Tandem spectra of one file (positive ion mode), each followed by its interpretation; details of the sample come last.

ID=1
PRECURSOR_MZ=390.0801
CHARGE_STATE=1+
192.0655 / 999 (C10H10NO3+);
238.0712 / 749;
125.0471 / 585 (C6H7NO2+•);
256.0816 / 304;
220.0607 / 285;
109.0284 / 225 (C6H5O2+);
84.0444 / 186 (C4H6NO+);
130.0499 / 148 (C5H8NO3+);
81.0334 / 148 (C5H5O+);
164.0706 / 139 (C9H10NO2+)
C11H21NO12P+; most likely C11H20NO12P as [M+H]+. No structure assigned. Confidence 0.93. Retention 51 s.
Structure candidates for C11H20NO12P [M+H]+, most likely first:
  O=C(O)CCC(NCC(=O)C(O)C(O)C(O)COP(=O)(O)O)C(=O)O (in silico): 0.12
  not listed: 0.88

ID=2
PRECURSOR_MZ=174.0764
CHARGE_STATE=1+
82.0649 / 999 (C5H8N+ (loss of C2H4O4));
84.0441 / 799 (C4H6NO+ (loss of C3H6O3));
68.0492 / 601 (C4H6N+);
128.0705 / 471 (C6H10NO2+ (loss of CH2O2));
55.0541 / 200 (C4H7+);
96.0442 / 196 (C5H6NO+ (loss of C2H6O3));
156.0656 / 174 (C7H10NO3+ (loss of H2O));
110.0599 / 154 (C6H8NO+ (loss of CH2O2 + H2O));
87.0438 / 117 (C4H7O2+ (loss of C3H5NO2));
114.0549 / 115 (C5H8NO2+ (loss of C2H4O2))
Composition C7H12NO4+; not identified further. Likely class: Carboxylic acids and derivatives. May be an in-source fragment. Confidence 1.00. Retention 52 s.

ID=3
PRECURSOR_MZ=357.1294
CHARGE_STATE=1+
227.1029 / 999 (C10H15N2O4+);
97.0760 / 904 (C5H9N2+);
357.1295 / 904 (C15H21N2O8+ (precursor));
85.0284 / 366 (C4H5O2+);
209.0924 / 91 (C10H13N2O3+);
339.1191 / 48 (C15H19N2O7+ (loss of H2O));
131.0340 / 30;
113.0234 / 29;
137.0711 / 23;
267.0981 / 20
Best ion formula, uncertain: C15H21N2O8+. Another ion of the same compound would help confirm this. Confidence 0.64. Retention 52 s.

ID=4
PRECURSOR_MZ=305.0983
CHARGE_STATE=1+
84.0442 / 999 (C4H6NO+);
130.0499 / 595 (C5H8NO3+);
102.0548 / 349 (C4H8NO2+);
148.0605 / 338 (C5H10NO4+);
140.0343 / 203 (C6H6NO3+);
305.0998 / 80 (C11H17N2O8+ (precursor));
84.0806 / 73 (C5H10N+);
94.0286 / 70 (C5H4NO+);
85.0283 / 55 (C4H5O2+);
259.0927 / 44 (C10H15N2O6+ (loss of CH2O2))
C11H17N2O8+; most likely C11H16N2O8 as [M+H]+. No structure assigned. Likely class: Carboxylic acids and derivatives. Confidence 0.97. Retention 53 s.
Structure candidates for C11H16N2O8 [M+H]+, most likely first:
  NC(CCC(=O)O)C(=O)C(=O)NC(CCC(=O)O)C(=O)O: 0.05
  O=C(O)CCC(N=CNC(CCC(=O)O)C(=O)O)C(=O)O (in silico): 0.05
  not listed: 0.90

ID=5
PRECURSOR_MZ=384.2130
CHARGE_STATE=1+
166.0987 / 999 (C10H14O2+•);
384.2169 / 325 (C18H30N3O6+ (precursor));
125.0717 / 196 (C6H9N2O+);
184.1096 / 192;
107.0610 / 152 (C6H7N2+);
81.0702 / 130 (C6H9+);
124.0877 / 113 (C6H10N3+);
366.2058 / 103;
127.0761 / 89 (C7H11O2+);
95.0860 / 83 (C7H11+)
C18H30N3O6+; most likely C18H29N3O6 as [M+H]+. No structure assigned. Confidence 0.96. Retention 54 s.

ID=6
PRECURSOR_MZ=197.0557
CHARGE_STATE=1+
197.0557 / 999 (C8H9N2O4+ (precursor));
151.0502 / 736 (C7H7N2O2+ (loss of CH2O2));
95.0602 / 490 (C5H7N2+);
153.0658 / 208 (C7H9N2O2+ (loss of CO2));
70.0650 / 167;
123.0553 / 165 (C6H7N2O+ (loss of C2H2O3));
68.0493 / 145 (C4H6N+);
97.0759 / 121 (C5H9N2+ (loss of C3O4));
169.0609 / 114 (C7H9N2O3+ (loss of CO));
72.0806 / 98
C8H9N2O4+; most likely C8H8N2O4 as [M+H]+. No structure assigned. Confidence 0.95. Retention 55 s.

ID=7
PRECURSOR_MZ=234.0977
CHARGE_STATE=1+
84.0444 / 999 (C4H6NO+);
82.0651 / 733 (C5H8N+);
110.0601 / 517 (C6H8NO+);
156.0657 / 472 (C7H10NO3+ (loss of C2H6O3));
142.0865 / 395 (C7H12NO2+ (loss of C2H4O4));
128.0707 / 252 (C6H10NO2+);
174.0765 / 208 (C7H12NO4+ (loss of C2H4O2));
85.0284 / 197 (C4H5O2+);
188.0919 / 143 (C8H14NO4+ (loss of CH2O2));
170.0815 / 131 (C8H12NO3+ (loss of CH2O2 + H2O))
C9H16NO6+; most likely C9H15NO6 as [M+H]+. No structure assigned. Likely class: Carboxylic acids and derivatives. Confidence 1.00. Retention 55 s.
Structure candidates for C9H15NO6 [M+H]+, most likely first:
  COC(=O)C(C)NC(CCC(=O)O)C(=O)O (in silico): 0.15
  not listed: 0.85

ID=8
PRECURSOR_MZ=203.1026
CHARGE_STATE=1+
56.0494 / 999 (C3H6N+);
86.0963 / 977 (C5H12N+);
84.0443 / 385 (C4H6NO+);
98.0600 / 296 (C5H8NO+);
101.0709 / 290 (C4H9N2O+);
70.0650 / 276 (C4H8N+);
144.0657 / 211 (C6H10NO3+ (loss of C2H5NO));
74.0599 / 210 (C3H8NO+);
55.9344 / 141;
130.0500 / 116 (C5H8NO3+ (loss of C3H7NO))
Composition C8H15N2O4+; not identified further. Likely class: Carboxylic acids and derivatives. Confidence 1.00. Retention 59 s.

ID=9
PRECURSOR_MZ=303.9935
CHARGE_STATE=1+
177.9981 / 999;
247.9675 / 866;
175.9827 / 153 (C4H2NO7+);
84.0441 / 140;
80.0492 / 114;
191.9771 / 97 (C4H2NO8+);
130.0497 / 88;
175.0453 / 57;
84.0806 / 50;
285.9838 / 49
Level 4: C9H6NO11+. Retention 61 s.

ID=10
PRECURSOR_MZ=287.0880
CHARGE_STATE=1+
70.0654 / 999 (C4H8N+);
84.0447 / 978 (C4H6NO+);
84.0811 / 646 (C5H10N+);
85.0287 / 344 (C4H5O2+);
126.0920 / 322 (C7H12NO+);
112.0763 / 319 (C6H10NO+);
130.0506 / 287 (C5H8NO3+);
128.9880 / 282;
116.0714 / 252 (C5H10NO2+);
82.0655 / 246 (C5H8N+)
Composition C11H15N2O7+; not identified further. Another ion of the same compound would help confirm this. Confidence 0.90. Retention 66 s.

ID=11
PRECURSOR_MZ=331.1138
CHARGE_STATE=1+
201.0871 / 999 (C8H13N2O4+);
154.0736 / 723 (C7H10N2O2+•);
130.0499 / 573 (C5H8NO3+);
155.0814 / 494 (C7H11N2O2+);
86.0962 / 491 (C5H12N+);
147.0764 / 440 (C5H11N2O3+);
331.1145 / 401 (C13H19N2O8+ (precursor));
285.1091 / 398;
129.1021 / 384 (C6H13N2O+);
84.0806 / 353 (C5H10N+)
C13H19N2O8+; most likely C13H18N2O8 as [M+H]+. No structure assigned. Confidence 0.84. Retention 68 s.

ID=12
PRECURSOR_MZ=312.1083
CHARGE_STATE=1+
123.0440 / 999 (C7H7O2+);
84.0442 / 918 (C4H6NO+);
202.0865 / 710 (C12H12NO2+);
119.0491 / 652 (C8H7O+);
165.0548 / 619 (C9H9O3+);
248.0924 / 614 (C13H14NO4+ (loss of CH2O2 + H2O));
147.0440 / 564 (C9H7O2+);
266.1028 / 439 (C13H16NO5+ (loss of CH2O2));
135.0679 / 438 (C8H9NO+•);
136.0757 / 352 (C8H10NO+)
C14H18NO7+; most likely C14H17NO7 as [M+H]+. No structure assigned. Likely class: Carboxylic acids and derivatives. Confidence 0.99. Retention 71 s.
Structure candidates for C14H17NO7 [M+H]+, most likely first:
  O=C(O)CCC(NC(Cc1ccc(O)cc1)C(=O)O)C(=O)O: 0.15
  not listed: 0.85

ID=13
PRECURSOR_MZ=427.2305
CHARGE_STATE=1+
110.0711 / 999 (C5H8N3+);
223.1557 / 541 (C11H19N4O+);
251.1505 / 460 (C12H19N4O2+);
178.1340 / 168 (C10H16N3+);
86.0962 / 71 (C5H12N+);
290.1646 / 55;
427.2307 / 54 (C18H31N6O6+ (precursor));
201.1234 / 49 (C9H17N2O3+);
177.0871 / 47 (C6H13N2O4+);
206.1288 / 33
C18H31N6O6+; most likely C18H30N6O6 as [M+H]+. No structure assigned. Likely class: Polypeptides. Confidence 0.99. Retention 72 s.

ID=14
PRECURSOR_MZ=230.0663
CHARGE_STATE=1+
138.0550 / 999 (C7H8NO2+ (loss of C2H4O4));
84.0442 / 390 (C4H6NO+);
70.0649 / 318 (C4H8N+);
85.0282 / 151 (C4H5O2+);
56.0494 / 119 (C3H6N+);
100.0391 / 106 (C4H6NO2+);
166.0500 / 95 (C8H8NO3+ (loss of CH2O2 + H2O));
55.0177 / 84 (C3H3O+);
110.0599 / 74 (C6H8NO+);
102.0548 / 70 (C4H8NO2+)
Composition C9H12NO6+; not identified further. Likely class: Carboxylic acids and derivatives. Confidence 1.00. Retention 73 s.

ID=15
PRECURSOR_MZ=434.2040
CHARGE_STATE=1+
164.1071 / 999 (C10H14NO+);
156.0766 / 440 (C6H10N3O2+);
110.0710 / 276 (C5H8N3+);
124.0868 / 218 (C6H10N3+);
243.1091 / 194 (C9H15N4O4+);
225.0983 / 176 (C9H13N4O3+);
253.0923 / 155 (C10H13N4O4+);
197.1030 / 120 (C8H13N4O2+);
130.0860 / 107 (C6H12NO2+);
136.0868 / 92 (C7H10N3+)
C20H28N5O6+; most likely C20H27N5O6 as [M+H]+. No structure assigned. Confidence 0.91. Retention 76 s.

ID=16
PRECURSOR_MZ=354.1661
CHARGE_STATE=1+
354.1659 / 999 (C16H24N3O6+ (precursor));
336.1553 / 222 (C16H22N3O5+ (loss of H2O));
110.0709 / 154 (C5H8N3+);
156.0763 / 148 (C6H10N3O2+);
118.0648 / 102 (C8H8N+);
324.1556 / 96 (C15H22N3O5+ (loss of CH2O));
72.0804 / 75 (C4H10N+);
120.0804 / 60 (C8H10N+);
130.0647 / 52 (C9H8N+);
290.1499 / 52 (C15H20N3O3+ (loss of CH2O2 + H2O))
C16H24N3O6+; most likely C16H23N3O6 as [M+H]+. No structure assigned. Confidence 0.94. Retention 76 s.

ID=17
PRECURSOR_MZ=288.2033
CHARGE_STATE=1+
70.0649 / 999 (C4H8N+);
84.0805 / 743 (C5H10N+);
126.0912 / 648 (C7H12NO+);
175.1191 / 290 (C6H15N4O2+);
60.0554 / 197;
156.0768 / 169 (C6H10N3O2+);
84.0442 / 167 (C4H6NO+);
138.0661 / 160 (C6H8N3O+);
189.1232 / 135 (C8H17N2O3+ (loss of C4H9N3));
112.0868 / 132 (C5H10N3+)
C12H26N5O3+; most likely C12H25N5O3 as [M+H]+. No structure assigned. Likely class: Carboxylic acids and derivatives. Confidence 0.94. Retention 77 s.

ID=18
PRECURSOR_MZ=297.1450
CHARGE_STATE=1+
87.0439 / 999 (C4H7O2+);
193.0970 / 290 (C10H13N2O2+);
147.0916 / 244 (C9H11N2+);
165.1022 / 236 (C9H13N2O+);
211.1076 / 195 (C10H15N2O3+ (loss of C4H6O2));
297.1446 / 134 (C14H21N2O5+ (precursor));
167.0816 / 34;
139.0866 / 34;
154.0863 / 24;
84.0806 / 21
Level 4: C14H20N2O5 | [M+H]+. Retention 79 s.

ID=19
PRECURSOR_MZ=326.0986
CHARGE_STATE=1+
196.0717 / 999 (C8H10N3O3+);
234.0877 / 966 (C11H12N3O3+ (loss of C2H4O4));
326.0989 / 917 (C13H16N3O7+ (precursor));
280.0937 / 811 (C12H14N3O5+ (loss of CH2O2));
262.0826 / 424 (C12H12N3O4+ (loss of CH2O2 + H2O));
308.0886 / 337 (C13H14N3O6+ (loss of H2O));
167.1180 / 298;
84.0442 / 98 (C4H6NO+);
114.0550 / 94 (C5H8NO2+);
70.0649 / 80 (C4H8N+)
Best formula C13H15N3O7 as [M+H]+; not identified further. Retention 80 s.

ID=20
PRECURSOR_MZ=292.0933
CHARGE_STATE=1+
162.0662 / 999 (C8H8N3O+);
200.0819 / 826 (C11H10N3O+ (loss of C2H4O4));
147.0552 / 749 (C8H7N2O+);
230.0926 / 284 (C12H12N3O2+ (loss of CH2O3));
172.0871 / 252 (C10H10N3+);
163.1228 / 226;
84.0442 / 200 (C4H6NO+);
246.0877 / 183 (C12H12N3O3+ (loss of CH2O2));
292.0933 / 121 (C13H14N3O5+ (precursor));
130.0495 / 102 (C5H8NO3+)
C13H14N3O5+; most likely C13H13N3O5 as [M+H]+. No structure assigned. Likely class: Carboxylic acids and derivatives. Confidence 0.86. Retention 80 s.
Structure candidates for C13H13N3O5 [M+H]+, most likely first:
  O=C(O)CCC(NC(=O)c1ccc2nccn2c1)C(=O)O (in silico): 0.09
  2-(3H-benzimidazole-5-carbonylamino)pentanedioic acid, O=C(O)CCC(NC(=O)c1ccc2nc[nH]c2c1)C(=O)O: 0.04
  not listed: 0.87

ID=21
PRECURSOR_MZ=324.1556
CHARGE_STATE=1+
110.0709 / 999 (C5H8N3+);
324.1555 / 985 (C15H22N3O5+ (precursor));
154.0495 / 489 (C7H8NO3+);
126.0546 / 325 (C6H8NO2+);
118.0648 / 236 (C8H8N+);
156.0764 / 214 (C6H10N3O2+);
278.1499 / 146 (C14H20N3O3+ (loss of CH2O2));
135.0912 / 113 (C8H11N2+);
83.0599 / 64 (C4H7N2+);
158.0269 / 63
C15H22N3O5+; most likely C15H21N3O5 as [M+H]+. No structure assigned. Likely class: Carboxylic acids and derivatives. Confidence 0.82. Retention 81 s.

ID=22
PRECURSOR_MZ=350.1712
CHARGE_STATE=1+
221.1287 / 999 (C12H17N2O2+);
135.0915 / 932 (C8H11N2+);
87.0437 / 670 (C4H7O2+);
350.1719 / 114 (C17H24N3O5+ (precursor));
264.1344 / 58 (C13H18N3O3+ (loss of C4H6O2));
114.0547 / 24;
84.0445 / 23
Best ion formula, uncertain: C17H24N3O5+. Another ion of the same compound would help confirm this. Confidence 0.66. Retention 82 s.

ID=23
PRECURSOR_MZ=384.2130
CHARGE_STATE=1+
166.0977 / 999 (C8H12N3O+);
384.2137 / 305 (C18H30N3O6+ (precursor));
184.1084 / 203 (C8H14N3O2+);
125.0710 / 183 (C6H9N2O+);
107.0603 / 153 (C6H7N2+);
81.0698 / 141 (C6H9+);
366.2027 / 106 (C18H28N3O5+ (loss of H2O));
124.0869 / 106 (C6H10N3+);
127.0754 / 86 (C7H11O2+);
95.0855 / 82 (C7H11+)
C18H30N3O6+; most likely C18H29N3O6 as [M+H]+. No structure assigned. Confidence 0.97. Retention 87 s.

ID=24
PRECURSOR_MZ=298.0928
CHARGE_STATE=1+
85.0282 / 999 (C4H5O2+);
122.0600 / 975 (C7H8NO+);
252.0875 / 647;
110.0712 / 420;
84.0441 / 284 (C4H6NO+);
156.0769 / 246;
114.0548 / 229 (C5H8NO2+);
157.0797 / 225;
111.0747 / 213;
166.0726 / 173
C13H16NO7+; most likely C13H15NO7 as [M+H]+. No structure assigned. Confidence 0.93. Retention 89 s.

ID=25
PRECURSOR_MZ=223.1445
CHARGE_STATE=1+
223.1445 / 999 (C12H19N2O2+ (precursor));
146.0966 / 901 (C10H12N+ (loss of C2H7NO2));
123.0805 / 758 (C8H11O+);
205.1338 / 600 (C12H17N2O+ (loss of H2O));
163.1231 / 562 (C10H15N2+ (loss of C2H4O2));
164.1071 / 474 (C10H14NO+ (loss of C2H5NO));
87.0552 / 418 (C3H7N2O+);
131.0730 / 391 (C9H9N+•);
149.0962 / 330 (C10H13O+ (loss of C2H6N2O));
136.0759 / 295 (C8H10NO+ (loss of C4H9NO))
Composition C12H19N2O2+; not identified further. Confidence 0.98. Retention 90 s.

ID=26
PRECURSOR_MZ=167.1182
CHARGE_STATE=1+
125.1072 / 999 (C7H13N2+ (loss of C2H2O));
108.0805 / 702 (C7H10N+ (loss of C2H5NO));
167.1180 / 449 (C9H15N2O+ (precursor));
80.0492 / 333 (C5H6N+ (loss of C4H9NO));
81.0696 / 240 (C6H9+ (loss of C3H6N2O));
93.0570 / 229 (C6H7N+•);
91.0540 / 202 (C7H7+ (loss of C2H8N2O));
79.0539 / 159 (C6H7+ (loss of C3H8N2O));
67.0539 / 156 (C5H7+);
81.0445 / 154 (C4H5N2+ (loss of C5H10O))
C9H15N2O+; most likely C9H14N2O as [M+H]+. No structure assigned. Confidence 0.96. Retention 91 s.

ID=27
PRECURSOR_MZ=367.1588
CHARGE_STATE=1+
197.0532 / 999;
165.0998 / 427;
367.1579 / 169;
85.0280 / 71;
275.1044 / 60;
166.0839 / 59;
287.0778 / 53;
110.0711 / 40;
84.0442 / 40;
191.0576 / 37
Unknown. Retention 91 s.

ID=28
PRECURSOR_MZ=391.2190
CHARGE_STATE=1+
86.0962 / 999 (C5H12N+);
183.1129 / 470 (C9H15N2O2+);
173.0922 / 436 (C7H13N2O3+);
149.0234 / 422 (C8H5O3+);
128.0705 / 406 (C6H10NO2+);
131.0815 / 350 (C5H11N2O2+);
120.0654 / 335 (C4H10NO3+);
173.1285 / 221 (C8H17N2O2+);
254.1502 / 218 (C12H20N3O3+);
260.1245 / 196 (C10H18N3O5+)
C16H31N4O7+; most likely C16H30N4O7 as [M+H]+. No structure assigned. Likely class: Polypeptides. Confidence 0.99. Retention 93 s.

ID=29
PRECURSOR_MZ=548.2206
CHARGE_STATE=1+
231.0612 / 999 (C8H11N2O6+);
302.0984 / 936 (C11H16N3O7+);
72.0807 / 378 (C4H10N+);
247.1287 / 345 (C10H19N2O5+);
203.0660 / 331 (C7H11N2O5+);
185.0556 / 257 (C7H9N2O4+);
274.1035 / 212 (C10H16N3O6+);
401.1660 / 178;
148.0604 / 177 (C5H10NO4+);
143.1179 / 163 (C7H15N2O+)
C21H34N5O12+; most likely C21H33N5O12 as [M+H]+. No structure assigned. Likely class: Polypeptides. Confidence 1.00. Retention 96 s.
Structure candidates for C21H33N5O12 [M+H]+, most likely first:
  CC(NC(=O)C(CC(=O)O)NC(=O)C(N)CC(=O)O)C(=O)NC(C(=O)NC(CCC(=O)O)C(=O)O)C(C)C (in silico): 0.16
  not listed: 0.84

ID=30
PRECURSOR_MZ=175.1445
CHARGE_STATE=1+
55.0541 / 999 (C4H7+);
75.0551 / 482 (C2H7N2O+);
87.0551 / 350 (C3H7N2O+ (loss of C5H12O));
83.0853 / 133 (C6H11+ (loss of C2H8N2O2));
98.0963 / 93 (C6H12N+ (loss of C2H7NO2));
157.1337 / 62 (C8H17N2O+ (loss of H2O));
56.0493 / 49 (C3H6N+);
115.1230 / 48 (C6H15N2+ (loss of C2H4O2));
133.1336 / 47 (C6H17N2O+ (loss of C2H2O));
70.0649 / 47 (C4H8N+)
C8H19N2O2+; most likely C8H18N2O2 as [M+H]+. No structure assigned. Confidence 0.99. Retention 99 s.

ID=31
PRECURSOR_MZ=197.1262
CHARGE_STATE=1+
70.0650 / 999 (C4H8N+);
197.1266 / 992 (C8H18N2NaO2+ (precursor));
72.0806 / 647 (C4H10N+);
95.0490 / 647 (C6H7O+);
97.0647 / 593 (C6H9O+);
95.0854 / 421 (C7H11+);
79.0540 / 407 (C6H7+);
67.0541 / 401 (C5H7+);
123.0804 / 336 (C8H11O+ (loss of H7N2NaO));
138.0914 / 277 (C8H12NO+ (loss of H6NNaO))
C8H18N2NaO2+; most likely C8H18N2O2 as [M+Na]+. No structure assigned. Another ion of the same compound would help confirm this. Confidence 0.93. Retention 100 s.

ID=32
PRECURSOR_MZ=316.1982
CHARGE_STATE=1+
72.0804 / 999 (C4H10N+);
175.1193 / 716 (C6H15N4O2+);
114.0912 / 627 (C6H12NO+);
70.0647 / 513 (C4H8N+);
158.0925 / 466 (C6H12N3O2+);
116.0705 / 339 (C5H10NO2+);
60.0553 / 246;
316.1999 / 161 (C13H26N5O4+ (precursor));
114.1022 / 151 (C5H12N3+);
115.0864 / 119 (C5H11N2O+)
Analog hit: Arg-C5:0 | CCCCC(=O)NC(CCCNC(=N)N)C(=O)O | [M+H]+ | delta +57.0215 | +C2H3NO. So [M+H]+ of C13H25N5O4. The link is tentative. Retention 101 s.

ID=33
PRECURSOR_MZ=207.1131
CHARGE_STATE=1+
165.1024 / 999 (C9H13N2O+ (loss of C2H2O));
82.0649 / 337 (C5H8N+);
207.1132 / 278 (C11H15N2O2+ (precursor));
124.0756 / 251 (C7H10NO+ (loss of C4H5NO));
166.0864 / 148 (C9H12NO2+ (loss of C2H3N));
97.0645 / 121 (C6H9O+);
106.0649 / 116 (C7H8N+);
148.0758 / 113 (C9H10NO+ (loss of C2H5NO));
149.0836 / 94;
120.0806 / 94 (C8H10N+ (loss of C3H5NO2))
Composition C11H15N2O2+; not identified further. Confidence 0.99. Retention 103 s.

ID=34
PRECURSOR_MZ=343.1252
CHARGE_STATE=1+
138.0662 / 999 (C6H8N3O+);
164.0819 / 476 (C8H10N3O+);
182.0927 / 311 (C8H12N3O2+);
190.0612 / 271 (C9H8N3O2+);
237.0987 / 232 (C10H13N4O3+);
123.0552 / 202 (C6H7N2O+);
208.0720 / 195 (C9H10N3O3+);
226.0828 / 193 (C9H12N3O4+);
146.0713 / 159 (C8H8N3+);
254.0779 / 147 (C10H12N3O5+ (loss of C3H7NO2))
C13H19N4O7+; most likely C13H18N4O7 as [M+H]+. No structure assigned. Confidence 0.94. Retention 104 s.

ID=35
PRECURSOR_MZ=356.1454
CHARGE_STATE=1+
70.0649 / 999 (C4H8N+);
84.0442 / 438 (C4H6NO+);
181.0974 / 318 (C9H13N2O2+);
148.0604 / 228 (C5H10NO4+);
130.0499 / 208 (C5H8NO3+);
209.0925 / 167 (C10H13N2O3+);
102.0547 / 165 (C4H8NO2+);
282.1341 / 97 (C14H20NO5+ (loss of CH2N2O2));
110.0710 / 89 (C5H8N3+);
151.0991 / 50
C15H22N3O7+; most likely C15H21N3O7 as [M+H]+. No structure assigned. Likely class: Polypeptides. Confidence 0.90. Retention 106 s.
Structure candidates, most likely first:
  O=C(O)CCC(NC(=O)C1CCCN1C(=O)C1CCC(=O)N1)C(=O)O as [M+H]+ (in silico): 0.18
  Glu-Pro-Glu, NC(CCC(=O)O)C(=O)N1CCCC1C(=O)NC(CCC(=O)O)C(=O)O as [M+H-H2O]+: 0.04
  not listed: 0.78

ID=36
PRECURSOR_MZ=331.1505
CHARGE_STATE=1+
155.1179 / 999 (C8H15N2O+);
103.0388 / 599 (C4H7O3+);
110.0712 / 198;
96.0807 / 174 (C6H10N+);
164.0708 / 164 (C9H10NO2+);
136.0758 / 127 (C8H10NO+);
205.0972 / 124 (C11H13N2O2+);
223.1084 / 94 (C11H15N2O3+);
84.0806 / 77 (C5H10N+);
113.1071 / 62 (C6H13N2+)
Composition C14H23N2O7+; not identified further. Another ion of the same compound would help confirm this. Confidence 0.93. Retention 107 s.

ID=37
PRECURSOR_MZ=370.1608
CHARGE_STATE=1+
227.1028 / 999 (C10H15N2O4+);
370.1605 / 755 (C16H24N3O7+ (precursor));
97.0761 / 504 (C5H9N2+);
240.1345 / 230 (C11H18N3O3+);
324.1557 / 218 (C15H22N3O5+ (loss of CH2O2));
194.1288 / 115 (C10H16N3O+);
85.0284 / 95 (C4H5O2+);
70.0651 / 72 (C4H8N+);
84.0807 / 53 (C5H10N+);
123.0919 / 42 (C7H11N2+)
Best ion formula, uncertain: C16H24N3O7+. Likely class: Carboxylic acids and derivatives. Confidence 0.81. Retention 108 s.

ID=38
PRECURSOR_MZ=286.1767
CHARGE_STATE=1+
70.0650 / 999 (C4H8N+);
144.0768 / 250 (C5H10N3O2+);
244.1657 / 222 (C11H22N3O3+ (loss of C2H2O));
215.1392 / 218 (C10H19N2O3+ (loss of C3H5NO));
286.1767 / 203 (C13H24N3O4+ (precursor));
226.1553 / 138 (C11H20N3O2+ (loss of C2H4O2));
141.1023 / 129 (C7H13N2O+);
186.0875 / 121 (C7H12N3O3+);
98.0712 / 118 (C4H8N3+);
268.1659 / 75 (C13H22N3O3+ (loss of H2O))
Composition C13H24N3O4+; not identified further. Likely class: Carboxylic acids and derivatives. Confidence 0.99. Retention 109 s.

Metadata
Source: Amycolatopsis japonicum
Instrument: Orbitrap ID-X
Preparation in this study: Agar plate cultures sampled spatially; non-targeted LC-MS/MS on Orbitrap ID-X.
Setting: agar plate
Data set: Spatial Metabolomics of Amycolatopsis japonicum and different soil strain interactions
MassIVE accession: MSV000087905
